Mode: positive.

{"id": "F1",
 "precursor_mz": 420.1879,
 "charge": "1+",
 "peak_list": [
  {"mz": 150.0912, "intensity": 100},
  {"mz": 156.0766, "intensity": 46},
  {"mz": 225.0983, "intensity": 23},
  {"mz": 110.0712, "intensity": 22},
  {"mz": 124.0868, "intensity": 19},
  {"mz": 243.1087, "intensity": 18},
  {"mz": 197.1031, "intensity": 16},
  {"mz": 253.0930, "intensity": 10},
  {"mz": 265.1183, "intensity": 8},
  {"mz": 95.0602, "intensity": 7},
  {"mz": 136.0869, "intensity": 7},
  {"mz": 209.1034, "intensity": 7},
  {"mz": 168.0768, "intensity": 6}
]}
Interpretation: C19H26N5O6+; most likely C19H25N5O6 as [M+H]+. No structure assigned. RT = 0.8 min.
Assigned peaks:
m/z 95.0602 C5H7N2+
m/z 110.0712 C5H8N3+
m/z 124.0868 C6H10N3+
m/z 136.0869 C7H10N3+
m/z 150.0912 C9H12NO+
m/z 156.0766 C6H10N3O2+
m/z 168.0768 C7H10N3O2+
m/z 197.1031 C8H13N4O2+
m/z 209.1034 C9H13N4O2+
m/z 225.0983 C9H13N4O3+ (loss of C10H13NO3)
m/z 243.1087 C9H15N4O4+ (loss of C10H11NO2)
m/z 253.0930 C10H13N4O4+ (loss of C9H13NO2)
m/z 265.1183 C13H17N2O4+ (loss of C6H9N3O2)

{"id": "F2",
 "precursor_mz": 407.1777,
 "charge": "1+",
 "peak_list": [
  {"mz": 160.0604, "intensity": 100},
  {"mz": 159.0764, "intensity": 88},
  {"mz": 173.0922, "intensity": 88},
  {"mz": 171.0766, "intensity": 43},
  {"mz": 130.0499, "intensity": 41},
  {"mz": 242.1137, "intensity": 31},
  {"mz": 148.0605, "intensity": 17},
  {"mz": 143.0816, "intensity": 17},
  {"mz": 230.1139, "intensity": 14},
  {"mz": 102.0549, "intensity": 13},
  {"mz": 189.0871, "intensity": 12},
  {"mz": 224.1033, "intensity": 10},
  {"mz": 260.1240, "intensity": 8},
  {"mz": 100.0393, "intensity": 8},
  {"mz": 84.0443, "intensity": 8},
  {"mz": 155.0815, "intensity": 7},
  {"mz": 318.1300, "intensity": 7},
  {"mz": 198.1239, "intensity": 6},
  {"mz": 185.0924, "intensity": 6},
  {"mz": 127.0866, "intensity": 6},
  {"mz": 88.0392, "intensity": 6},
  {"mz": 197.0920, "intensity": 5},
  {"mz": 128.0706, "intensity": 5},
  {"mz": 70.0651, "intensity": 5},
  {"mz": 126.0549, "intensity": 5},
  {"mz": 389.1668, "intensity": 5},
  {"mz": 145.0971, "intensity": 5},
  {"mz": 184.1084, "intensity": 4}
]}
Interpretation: C15H27N4O9+; most likely C15H26N4O9 as [M+H]+. No structure assigned. Class: Carboxylic acids and derivatives. RT = 0.8 min.
Assigned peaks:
m/z 70.0651 C4H8N+
m/z 84.0443 C4H6NO+
m/z 88.0392 C3H6NO2+
m/z 100.0393 C4H6NO2+
m/z 102.0549 C4H8NO2+
m/z 126.0549 C6H8NO2+
m/z 127.0866 C6H11N2O+
m/z 128.0706 C6H10NO2+
m/z 130.0499 C5H8NO3+
m/z 143.0816 C6H11N2O2+
m/z 145.0971 C6H13N2O2+
m/z 148.0605 C5H10NO4+
m/z 155.0815 C7H11N2O2+
m/z 159.0764 C6H11N2O3+
m/z 160.0604 C6H10NO4+
m/z 171.0766 C7H11N2O3+
m/z 173.0922 C7H13N2O3+
m/z 184.1084 C8H14N3O2+
m/z 185.0924 C8H13N2O3+
m/z 189.0871 C7H13N2O4+
m/z 197.0920 C9H13N2O3+
m/z 198.1239 C9H16N3O2+
m/z 224.1033 C10H14N3O3+ (loss of C5H13NO6)
m/z 230.1139 C9H16N3O4+ (loss of C6H11NO5)
m/z 242.1137 C10H16N3O4+ (loss of C5H11NO5)
m/z 260.1240 C10H18N3O5+ (loss of C5H9NO4)
m/z 318.1300 C12H20N3O7+ (loss of C3H7NO2)
m/z 389.1668 C15H25N4O8+ (loss of H2O)
Candidates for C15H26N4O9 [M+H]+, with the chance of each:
CNC(=O)CN(CCN(CCN(CC(=O)O)CC(=O)O)CC(=O)O)CC(=O)O, p=0.11
not listed, p=0.89

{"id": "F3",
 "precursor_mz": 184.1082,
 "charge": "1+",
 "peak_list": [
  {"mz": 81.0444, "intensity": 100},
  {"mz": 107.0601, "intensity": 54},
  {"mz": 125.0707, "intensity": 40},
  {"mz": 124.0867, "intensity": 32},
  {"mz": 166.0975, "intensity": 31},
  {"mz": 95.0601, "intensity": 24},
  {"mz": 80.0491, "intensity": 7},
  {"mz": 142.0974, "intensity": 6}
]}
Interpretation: C8H14N3O2+; most likely C8H13N3O2 as [M+H]+. No structure assigned. RT = 0.8 min.
Assigned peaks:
m/z 80.0491 C5H6N+ (loss of C3H8N2O2)
m/z 81.0444 C4H5N2+ (loss of C4H9NO2)
m/z 95.0601 C5H7N2+ (loss of C3H7NO2)
m/z 107.0601 C6H7N2+ (loss of C2H7NO2)
m/z 124.0867 C6H10N3+ (loss of C2H4O2)
m/z 125.0707 C6H9N2O+ (loss of C2H5NO)
m/z 142.0974 C6H12N3O+ (loss of C2H2O)
m/z 166.0975 C8H12N3O+ (loss of H2O)
Candidates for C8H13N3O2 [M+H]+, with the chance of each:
N-[(2S)-1-hydroxy-3-(1H-imidazol-5-yl)propan-2-yl]acetamide, CC(=O)NC(CO)Cc1c[nH]cn1 (in silico), p=0.21
not listed, p=0.79

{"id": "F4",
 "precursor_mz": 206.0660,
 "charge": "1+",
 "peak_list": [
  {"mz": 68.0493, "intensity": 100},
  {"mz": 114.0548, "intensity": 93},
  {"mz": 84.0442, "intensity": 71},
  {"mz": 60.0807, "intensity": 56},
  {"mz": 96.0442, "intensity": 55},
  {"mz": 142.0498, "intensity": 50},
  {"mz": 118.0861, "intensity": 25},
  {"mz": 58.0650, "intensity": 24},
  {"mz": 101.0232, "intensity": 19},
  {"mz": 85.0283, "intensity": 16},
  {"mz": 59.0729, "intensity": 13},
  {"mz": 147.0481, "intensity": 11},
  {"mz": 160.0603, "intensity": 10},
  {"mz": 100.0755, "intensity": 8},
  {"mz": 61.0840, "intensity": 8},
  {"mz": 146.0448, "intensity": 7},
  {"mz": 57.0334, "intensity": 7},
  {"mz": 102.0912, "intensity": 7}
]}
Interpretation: C7H12NO6+; most likely C7H11NO6 as [M+H]+. No structure assigned. Class: Carboxylic acids and derivatives. RT = 0.8 min.
Assigned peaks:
m/z 57.0334 C3H5O+ (loss of C4H7NO5)
m/z 58.0650 C3H8N+ (loss of C4H4O6)
m/z 60.0807 C3H10N+ (loss of C4H2O6)
m/z 68.0493 C4H6N+ (loss of C3H6O6)
m/z 84.0442 C4H6NO+ (loss of C3H6O5)
m/z 85.0283 C4H5O2+ (loss of C3H7NO4)
m/z 96.0442 C5H6NO+ (loss of C2H6O5)
m/z 100.0755 C5H10NO+ (loss of C2H2O5)
m/z 101.0232 C4H5O3+ (loss of C3H7NO3)
m/z 114.0548 C5H8NO2+ (loss of C2H4O4)
m/z 118.0861 C5H12NO2+ (loss of C2O4)
m/z 142.0498 C6H8NO3+ (loss of CH2O2 + H2O)
m/z 146.0448 C5H8NO4+ (loss of C2H4O2)
m/z 160.0603 C6H10NO4+ (loss of CH2O2)
Candidates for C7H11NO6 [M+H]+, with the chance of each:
2-(carboxymethylamino)pentanedioic acid, O=C(O)CCC(NCC(=O)O)C(=O)O, p=0.49
not listed, p=0.51

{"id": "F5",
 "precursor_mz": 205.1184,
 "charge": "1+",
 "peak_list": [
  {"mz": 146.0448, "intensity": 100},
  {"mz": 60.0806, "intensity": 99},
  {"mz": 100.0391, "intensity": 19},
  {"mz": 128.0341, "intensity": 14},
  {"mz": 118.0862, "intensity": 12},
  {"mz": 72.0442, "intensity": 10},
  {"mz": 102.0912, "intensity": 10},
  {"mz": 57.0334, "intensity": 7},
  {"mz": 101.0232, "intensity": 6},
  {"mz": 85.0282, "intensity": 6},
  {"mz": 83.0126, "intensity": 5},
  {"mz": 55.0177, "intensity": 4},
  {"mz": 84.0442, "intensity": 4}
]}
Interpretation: Composition C8H17N2O4+; not identified further. RT = 0.8 min.
Assigned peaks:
m/z 55.0177 C3H3O+ (loss of C5H14N2O3)
m/z 57.0334 C3H5O+ (loss of C5H12N2O3)
m/z 60.0806 C3H10N+ (loss of C5H7NO4)
m/z 72.0442 C3H6NO+ (loss of C5H11NO3)
m/z 83.0126 C4H3O2+ (loss of C4H14N2O2)
m/z 84.0442 C4H6NO+ (loss of C4H11NO3)
m/z 85.0282 C4H5O2+ (loss of C4H12N2O2)
m/z 100.0391 C4H6NO2+ (loss of C4H11NO2)
m/z 101.0232 C4H5O3+ (loss of C4H12N2O)
m/z 102.0912 C5H12NO+ (loss of C3H5NO3)
m/z 118.0862 C5H12NO2+ (loss of C3H5NO2)
m/z 128.0341 C5H6NO3+ (loss of C3H11NO)
m/z 146.0448 C5H8NO4+ (loss of C3H9N)

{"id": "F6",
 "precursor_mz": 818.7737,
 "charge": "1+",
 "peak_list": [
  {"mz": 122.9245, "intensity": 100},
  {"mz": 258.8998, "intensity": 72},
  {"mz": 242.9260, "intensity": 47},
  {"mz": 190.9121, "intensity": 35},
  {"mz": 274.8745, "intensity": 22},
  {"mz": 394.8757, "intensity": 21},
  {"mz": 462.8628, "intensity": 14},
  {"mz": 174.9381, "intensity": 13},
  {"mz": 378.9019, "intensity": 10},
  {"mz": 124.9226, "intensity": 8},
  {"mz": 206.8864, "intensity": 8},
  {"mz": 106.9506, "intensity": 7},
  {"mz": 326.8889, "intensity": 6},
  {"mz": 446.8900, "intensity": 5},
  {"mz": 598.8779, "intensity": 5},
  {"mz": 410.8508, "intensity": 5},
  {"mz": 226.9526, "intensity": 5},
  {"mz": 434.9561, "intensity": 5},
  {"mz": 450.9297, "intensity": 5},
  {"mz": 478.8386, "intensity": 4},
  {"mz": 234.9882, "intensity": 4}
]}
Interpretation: No annotation. RT = 0.8 min

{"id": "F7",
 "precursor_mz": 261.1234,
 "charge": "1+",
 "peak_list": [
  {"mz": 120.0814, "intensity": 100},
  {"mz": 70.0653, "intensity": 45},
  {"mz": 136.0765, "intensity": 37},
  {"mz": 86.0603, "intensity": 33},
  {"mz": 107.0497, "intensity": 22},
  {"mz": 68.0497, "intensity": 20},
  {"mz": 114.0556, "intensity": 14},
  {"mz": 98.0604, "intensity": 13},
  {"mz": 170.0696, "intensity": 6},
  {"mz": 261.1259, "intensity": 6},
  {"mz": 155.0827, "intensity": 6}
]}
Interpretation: C14H17N2O3+; most likely C14H16N2O3 as [M+H]+. No structure assigned. Class: Carboxylic acids and derivatives. RT = 0.6 min.
Assigned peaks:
m/z 68.0497 C4H6N+ (loss of C10H11NO3)
m/z 70.0653 C4H8N+ (loss of C10H9NO3)
m/z 86.0603 C4H8NO+ (loss of C10H9NO2)
m/z 98.0604 C5H8NO+ (loss of C9H9NO2)
m/z 107.0497 C7H7O+ (loss of C7H10N2O2)
m/z 114.0556 C5H8NO2+ (loss of C9H9NO)
m/z 120.0814 C8H10N+ (loss of C6H7NO3)
m/z 136.0765 C8H10NO+ (loss of C6H7NO2)
m/z 261.1259 C14H17N2O3+ precursor
Candidates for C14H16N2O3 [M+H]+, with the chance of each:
cyclo(Phe-4-Hyp), O=C1C(Cc2ccccc2)N=C(O)C2CC(O)CN12, p=0.30
cyclo(tyrosyl-prolyl), O=C1NC(Cc2ccc(O)cc2)C(=O)N2CCCC12, p=0.27
cyclo(-L-Phe-D-6-Hyp), O=C1C(Cc2ccccc2)N=C(O)C2(O)CCCN12, p=0.09
O=C1NC(Cc2ccccc2)C(=O)N2CCC(O)C12, p=0.03
not listed, p=0.31

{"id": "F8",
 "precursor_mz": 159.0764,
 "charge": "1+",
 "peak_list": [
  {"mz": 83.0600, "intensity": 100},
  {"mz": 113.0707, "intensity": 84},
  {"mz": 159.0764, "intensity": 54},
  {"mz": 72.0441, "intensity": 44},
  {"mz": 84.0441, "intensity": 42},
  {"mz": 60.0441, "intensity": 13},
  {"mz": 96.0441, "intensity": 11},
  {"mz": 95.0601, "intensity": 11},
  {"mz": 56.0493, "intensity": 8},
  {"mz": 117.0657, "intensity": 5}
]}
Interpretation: Neutral formula C6H10N2O3 ([M+H]+); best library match 5-hydroxyectoine, SMILES CC1=NC(C(=O)O)C(O)CN1. Belongs to Organic acids and derivatives > Carboxylic acids and derivatives. Possibly an in-source product of F2. RT = 0.8 min.
Assigned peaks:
m/z 56.0493 C3H6N+ (loss of C3H5NO3)
m/z 60.0441 C2H6NO+ (loss of C4H5NO2)
m/z 72.0441 C3H6NO+ (loss of C3H5NO2)
m/z 83.0600 C4H7N2+ (loss of C2H4O3)
m/z 84.0441 C4H6NO+ (loss of C2H5NO2)
m/z 95.0601 C5H7N2+ (loss of CH2O2 + H2O)
m/z 96.0441 C5H6NO+ (loss of CH5NO2)
m/z 113.0707 C5H9N2O+ (loss of CH2O2)
m/z 117.0657 C4H9N2O2+ (loss of C2H2O)
m/z 159.0764 C6H11N2O3+ precursor

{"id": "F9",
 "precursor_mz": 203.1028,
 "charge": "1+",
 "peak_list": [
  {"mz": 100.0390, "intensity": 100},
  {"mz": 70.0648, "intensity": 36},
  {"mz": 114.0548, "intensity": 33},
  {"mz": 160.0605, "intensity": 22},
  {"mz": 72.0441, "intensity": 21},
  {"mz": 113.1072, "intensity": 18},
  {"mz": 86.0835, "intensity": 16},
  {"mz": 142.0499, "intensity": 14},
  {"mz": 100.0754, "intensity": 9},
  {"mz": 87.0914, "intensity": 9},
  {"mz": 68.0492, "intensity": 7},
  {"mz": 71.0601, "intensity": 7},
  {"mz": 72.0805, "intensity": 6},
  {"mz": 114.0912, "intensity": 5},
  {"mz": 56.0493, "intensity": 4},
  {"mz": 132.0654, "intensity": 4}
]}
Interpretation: Composition C8H15N2O4+; not identified further. Class: Carboxylic acids and derivatives. RT = 0.8 min.
Assigned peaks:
m/z 56.0493 C3H6N+ (loss of C5H9NO4)
m/z 68.0492 C4H6N+ (loss of C4H9NO4)
m/z 70.0648 C4H8N+ (loss of C4H7NO4)
m/z 71.0601 C3H7N2+ (loss of C5H8O4)
m/z 72.0441 C3H6NO+ (loss of C5H9NO3)
m/z 72.0805 C4H10N+ (loss of C4H5NO4)
m/z 87.0914 C4H11N2+ (loss of C4H4O4)
m/z 100.0390 C4H6NO2+ (loss of C4H9NO2)
m/z 100.0754 C5H10NO+ (loss of C3H5NO3)
m/z 113.1072 C6H13N2+ (loss of C2H2O4)
m/z 114.0548 C5H8NO2+ (loss of C3H7NO2)
m/z 114.0912 C6H12NO+ (loss of C2H3NO3)
m/z 132.0654 C5H10NO3+ (loss of C3H5NO)
m/z 142.0499 C6H8NO3+ (loss of C2H7NO)
m/z 160.0605 C6H10NO4+ (loss of C2H5N)

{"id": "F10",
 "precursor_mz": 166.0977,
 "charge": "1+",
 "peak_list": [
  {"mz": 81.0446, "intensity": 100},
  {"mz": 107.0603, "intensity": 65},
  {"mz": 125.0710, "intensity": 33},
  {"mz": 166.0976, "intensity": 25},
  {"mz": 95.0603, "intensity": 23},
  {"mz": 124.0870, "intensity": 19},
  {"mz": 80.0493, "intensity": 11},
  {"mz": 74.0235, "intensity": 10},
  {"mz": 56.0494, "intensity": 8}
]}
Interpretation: Composition C8H12N3O+; not identified further. RT = 0.8 min.
Assigned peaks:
m/z 56.0494 C3H6N+ (loss of C5H6N2O)
m/z 80.0493 C5H6N+ (loss of C3H6N2O)
m/z 81.0446 C4H5N2+ (loss of C4H7NO)
m/z 95.0603 C5H7N2+ (loss of C3H5NO)
m/z 107.0603 C6H7N2+ (loss of C2H5NO)
m/z 124.0870 C6H10N3+ (loss of C2H2O)
m/z 125.0710 C6H9N2O+ (loss of C2H3N)
m/z 166.0976 C8H12N3O+ precursor

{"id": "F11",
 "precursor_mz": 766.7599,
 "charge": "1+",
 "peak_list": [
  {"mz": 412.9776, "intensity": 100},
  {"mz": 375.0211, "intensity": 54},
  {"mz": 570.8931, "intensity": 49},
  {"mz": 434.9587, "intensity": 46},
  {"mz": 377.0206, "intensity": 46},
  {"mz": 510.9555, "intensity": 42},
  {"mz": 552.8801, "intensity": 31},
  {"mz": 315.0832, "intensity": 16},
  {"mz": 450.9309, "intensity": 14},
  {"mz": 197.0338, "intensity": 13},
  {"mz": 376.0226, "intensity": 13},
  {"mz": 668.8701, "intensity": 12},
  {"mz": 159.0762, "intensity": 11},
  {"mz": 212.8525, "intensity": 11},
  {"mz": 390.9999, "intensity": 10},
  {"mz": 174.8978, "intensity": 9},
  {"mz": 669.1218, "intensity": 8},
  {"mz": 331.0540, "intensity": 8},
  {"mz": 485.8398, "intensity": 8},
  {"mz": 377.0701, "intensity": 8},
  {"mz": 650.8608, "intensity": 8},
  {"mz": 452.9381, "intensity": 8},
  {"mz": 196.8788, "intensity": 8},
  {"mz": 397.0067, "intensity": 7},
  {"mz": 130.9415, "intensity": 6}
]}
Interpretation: No annotation. RT = 0.8 min

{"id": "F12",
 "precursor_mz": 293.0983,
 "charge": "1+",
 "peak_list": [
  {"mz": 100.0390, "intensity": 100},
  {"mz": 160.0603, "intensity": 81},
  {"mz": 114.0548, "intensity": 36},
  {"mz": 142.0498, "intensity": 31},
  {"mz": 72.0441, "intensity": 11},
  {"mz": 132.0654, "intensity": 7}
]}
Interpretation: [M+H]+, C10H16N2O8, O=C(O)CC(NCCNC(CC(=O)O)C(=O)O)C(=O)O, EDDS [level 2]. Belongs to Organic acids and derivatives / Carboxylic acids and derivatives. RT = 0.8 min.
Assigned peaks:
m/z 72.0441 C3H6NO+
m/z 100.0390 C4H6NO2+ (loss of C6H11NO6)
m/z 114.0548 C5H8NO2+ (loss of C5H9NO6)
m/z 132.0654 C5H10NO3+ (loss of C5H7NO5)
m/z 142.0498 C6H8NO3+ (loss of C4H9NO5)
m/z 160.0603 C6H10NO4+ (piece *CCNC(CC(=O)O)C(=O)O)

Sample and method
Sample origin: Amycolatopsis japonicum
Acquired on: Orbitrap ID-X
Preparation in this study: Agar plate cultures sampled spatially; non-targeted LC-MS/MS on Orbitrap ID-X.
Study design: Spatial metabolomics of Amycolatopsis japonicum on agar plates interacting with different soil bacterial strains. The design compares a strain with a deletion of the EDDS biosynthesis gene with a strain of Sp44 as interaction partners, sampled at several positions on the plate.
Setting: agar plate
Title: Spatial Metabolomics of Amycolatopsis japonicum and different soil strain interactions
